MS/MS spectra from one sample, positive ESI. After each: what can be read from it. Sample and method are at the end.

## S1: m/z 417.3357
83.0854 53 "C6H11+"
137.0593 1000 "C8H9O2+"
138.0642 81
163.0774 77
165.0880 128
175.1115 45 "C12H15O+"
177.0879 55
191.1072 84 "C12H15O2+"
203.1029 64
207.1005 102 "C12H15O3+"
272.1592 50
399.2886 159
401.3446 48
417.3347 929 "precursor"
What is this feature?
Ion formula C27H45O3+; adduct and structure open. May be an in-source fragment. Retention 6.5 min.

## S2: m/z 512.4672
81.0712 88
119.0852 96 "C9H11+"
135.1163 78 "C10H15+"
161.1315 206 "C12H17+"
179.1418 106
197.1518 244
280.2997 181 "C19H38N+"
298.3091 334 "C19H40NO+"
316.3214 208 "C19H42NO2+"
492.4404 84
494.4575 807 "C31H60NO3+ (loss of H2O)"
495.4599 370
509.5504 220
512.4673 1000 "precursor"
Which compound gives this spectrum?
Ion formula C31H62NO4+; adduct and structure open. Retention 8.5 min.

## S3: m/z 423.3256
81.0699 350 "C6H9+"
95.0856 185 "C7H11+"
121.1016 138 "C9H13+"
123.1150 83
137.1312 270
149.1310 83
164.0814 102
165.0905 1000 "C10H13O2+"
166.0922 131
177.0923 76
203.1057 68 "C13H15O2+"
205.1217 258 "C13H17O2+"
231.1363 107
423.3271 290 "precursor"
Which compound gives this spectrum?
Ion formula C29H43O2+; adduct and structure open. Retention 8.7 min.
Ranked candidates: Vatiquinone, CC(C)=CCCC(C)=CCCC(C)=CCCC(C)(O)CCC1=C(C)C(=O)C(C)=C(C)C1=O as [M+H-H2O]+ (0.30); CC(C)=CCCC(C)=CC=CC(C)=CCCC1(C)CCc2c(C)c(O)c(C)c(C)c2O1 as [M+H]+ (0.10); something else (0.60)

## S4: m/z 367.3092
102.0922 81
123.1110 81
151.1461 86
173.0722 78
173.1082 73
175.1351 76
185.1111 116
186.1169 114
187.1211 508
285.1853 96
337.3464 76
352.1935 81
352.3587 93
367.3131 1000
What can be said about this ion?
Unassigned. Retention 9.1 min.

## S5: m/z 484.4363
137.0921 49
137.1338 117
161.1291 80
197.1556 166
214.1802 50 "C12H24NO2+"
252.2703 54
270.2786 214 "C17H36NO+"
271.2835 90
288.2898 241 "C17H38NO2+"
289.2906 59
466.4258 719 "C29H56NO3+ (loss of H2O)"
467.4292 199
481.3747 93
484.4351 1000 "precursor"
What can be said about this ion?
Ion formula C29H58NO4+; adduct and structure open. Retention 8.0 min.

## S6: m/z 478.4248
137.1331 43 "C10H17+"
161.1304 85
179.1440 49
197.1532 141 "C12H21O2+"
253.2705 45
264.2680 841 "C18H34N+"
265.2711 210
282.2793 202 "C18H36NO+"
311.2942 1000 "C20H39O2+"
312.2983 227
448.4141 97 "C29H54NO2+ (loss of CH2O)"
461.3842 199
462.3965 68
478.4245 594 "precursor"
What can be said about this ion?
Head-group and chain ions give ceramide: Cer 18:1;O2/12:2, C30H55NO3, [M+H]+. Double-bond positions are not determined. Retention 8.2 min.

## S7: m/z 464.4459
81.0333 54 "C5H5O+"
141.1291 55
177.0877 50
180.0748 68
187.1220 53
191.0036 49
195.0987 47
225.0428 59
252.2669 114
264.2693 1000 "C18H34N+"
265.2728 87
282.2706 92
446.4431 142
464.4477 420 "precursor"
What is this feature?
Tentative composition C30H58NO2+. Likely class: Sphingolipids. Retention 8.8 min.

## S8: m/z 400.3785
109.1014 214 "C8H13+"
116.1067 133 "C6H14NO+"
120.0811 366 "C8H10N+"
137.1321 103 "C10H17+"
161.1317 236 "C12H17+"
166.0863 171
284.2838 195
298.3062 146
358.3121 157
364.3713 201
382.3667 1000 "C24H48NO2+ (loss of H2O)"
383.3467 114
383.3760 225
400.3793 640 "precursor"
What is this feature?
Ion formula C24H50NO3+; adduct and structure open. Retention 7.5 min.

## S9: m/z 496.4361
135.1164 42 "C10H15+"
137.1330 49 "C10H17+"
161.1338 48
179.1438 48
197.1542 131 "C12H21O2+"
252.2679 79 "C17H34N+"
264.2685 1000 "C18H34N+"
265.2718 176
282.2795 230 "C18H36NO+"
448.4129 68 "C29H54NO2+ (loss of CH4O2)"
460.4132 38
478.4270 479 "C30H56NO3+ (loss of H2O)"
479.4284 157
494.5690 53
Best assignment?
Ion C30H58NO4+, likely [M+H]+ of C30H57NO4; structure open. Retention 8.1 min.

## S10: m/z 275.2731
81.0703 126 "C6H9+"
93.0678 67
95.0865 171
97.1012 78 "C7H13+"
109.1009 222 "C8H13+"
121.1009 80 "C9H13+"
135.1152 160
137.1327 97 "C10H17+"
149.1330 188 "C11H17+"
163.1488 189 "C12H19+"
165.1619 62
177.1642 89 "C13H21+ (loss of C7H14)"
219.2132 122
275.2728 1000 "precursor"
What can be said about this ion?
Ion formula C20H35+; adduct and structure open. This ion alone may not settle the call. Retention 6.3 min.

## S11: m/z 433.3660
123.0796 28
150.0676 43
151.0753 1000 "C9H11O2+"
152.0801 91
163.1073 19
175.0763 29
177.0911 56 "C11H13O2+"
191.1053 149
205.1218 60 "C13H17O2+"
414.3508 57
415.3563 110 "C28H47O2+ (loss of H2O)"
416.3558 22
431.3556 23
433.3658 132 "precursor"
Best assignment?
Ion C28H49O3+, likely [M+H]+ of C28H48O3; structure open. Retention 7.9 min.
Ranked candidates for C28H48O3 [M+H]+: 13'-Hydroxy-gamma-tocopherol, Cc1c(O)cc2c(c1C)OC(C)(CCCC(C)CCCC(C)CCCC(C)CO)CC2 (0.30); Cc1cc(O)c(C)c2c1OC(C)(CCCC(C)CCCC(C)CCCC(C)CO)CC2 (in silico) (0.04); something else (0.66)

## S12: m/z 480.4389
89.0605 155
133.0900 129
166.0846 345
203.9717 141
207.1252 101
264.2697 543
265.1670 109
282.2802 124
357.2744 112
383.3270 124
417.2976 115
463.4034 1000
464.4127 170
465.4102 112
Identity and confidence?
Cer 18:1;O2/12:1, C30H57NO3, [M+H]+; ceramide by its class-specific fragments. Double-bond positions are not determined. Retention 7.9 min.

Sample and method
Organism: Homo sapiens
Acquired on: maXis impact HD
Study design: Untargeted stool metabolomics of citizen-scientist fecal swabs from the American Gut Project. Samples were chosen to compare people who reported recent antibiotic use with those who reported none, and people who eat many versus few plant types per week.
Material: stool (fecal swab)
Extract: 90% ethanol-water
Method: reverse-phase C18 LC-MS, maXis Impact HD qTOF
Data set: American Gut Phase 1 - Metabolomics
Accession: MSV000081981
